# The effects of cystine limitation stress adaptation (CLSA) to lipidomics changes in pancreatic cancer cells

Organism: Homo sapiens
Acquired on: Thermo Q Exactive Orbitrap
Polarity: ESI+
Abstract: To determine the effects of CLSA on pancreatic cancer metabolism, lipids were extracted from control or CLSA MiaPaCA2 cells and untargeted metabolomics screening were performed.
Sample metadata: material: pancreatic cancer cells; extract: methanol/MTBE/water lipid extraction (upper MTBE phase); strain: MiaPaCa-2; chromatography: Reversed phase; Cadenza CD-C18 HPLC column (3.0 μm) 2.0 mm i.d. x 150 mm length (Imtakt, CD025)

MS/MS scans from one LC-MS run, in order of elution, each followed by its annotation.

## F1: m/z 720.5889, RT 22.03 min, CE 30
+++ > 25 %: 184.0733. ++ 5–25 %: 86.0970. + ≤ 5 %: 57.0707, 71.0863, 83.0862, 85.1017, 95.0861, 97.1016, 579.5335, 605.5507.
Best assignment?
Level 3: PC O-32:0 | C40H82NO7P | [M+H]+.
Peaks:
184.0733 = C5H15NO4P+
86.0970 = C5H12N+
57.0707 = C4H9+

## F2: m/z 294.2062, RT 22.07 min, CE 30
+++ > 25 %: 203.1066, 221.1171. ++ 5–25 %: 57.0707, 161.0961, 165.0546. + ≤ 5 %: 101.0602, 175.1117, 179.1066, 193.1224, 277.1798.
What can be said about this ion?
The ion is C17H28NO3+. Class: Benzene and substituted derivatives.
Peaks:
277.1798 = C17H25O3+ (loss of NH3)
221.1171 = C13H17O3+ (loss of C4H11N)
175.1117 = C12H15O+ (loss of C5H13NO2)
165.0546 = C9H9O3+ (loss of C8H19N)
161.0961 = C11H13O+ (loss of C6H15NO2)
57.0707 = C4H9+

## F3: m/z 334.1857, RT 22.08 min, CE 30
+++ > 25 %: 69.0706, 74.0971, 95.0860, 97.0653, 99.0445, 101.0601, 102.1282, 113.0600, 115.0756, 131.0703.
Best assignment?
The ion is C15H28NO7+.
Peaks:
131.0703 = C6H11O3+
115.0756 = C6H11O2+
113.0600 = C6H9O2+
101.0601 = C5H9O2+
99.0445 = C5H7O2+
97.0653 = C6H9O+
95.0860 = C7H11+
69.0706 = C5H9+

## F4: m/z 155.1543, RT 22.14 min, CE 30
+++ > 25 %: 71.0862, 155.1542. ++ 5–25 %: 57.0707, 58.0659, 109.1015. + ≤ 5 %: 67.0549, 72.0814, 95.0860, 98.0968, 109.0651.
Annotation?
The ion is C9H19N2+.
Peaks:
155.1542 = C9H19N2+ (precursor)
109.1015 = C8H13+ (loss of CH6N2)
98.0968 = C6H12N+ (loss of C3H7N)
95.0860 = C7H11+ (loss of C2H8N2)
72.0814 = C4H10N+ (loss of C5H9N)
71.0862 = C5H11+ (loss of C4H8N2)
67.0549 = C5H7+ (loss of C4H12N2)
58.0659 = C3H8N+ (loss of C6H11N)
57.0707 = C4H9+ (loss of C5H10N2)

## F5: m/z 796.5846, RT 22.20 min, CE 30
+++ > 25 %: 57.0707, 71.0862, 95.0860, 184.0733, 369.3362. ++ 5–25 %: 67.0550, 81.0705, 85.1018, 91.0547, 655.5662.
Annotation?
The ion is C45H83NO8P+. Class: Glycerophospholipids.
Peaks:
655.5662 = C43H75O4+ (loss of C2H8NO4P)
369.3362 = C23H45O3+
184.0733 = C5H15NO4P+
95.0860 = C7H11+
91.0547 = C7H7+
85.1018 = C6H13+
81.0705 = C6H9+
71.0862 = C5H11+
67.0550 = C5H7+
57.0707 = C4H9+
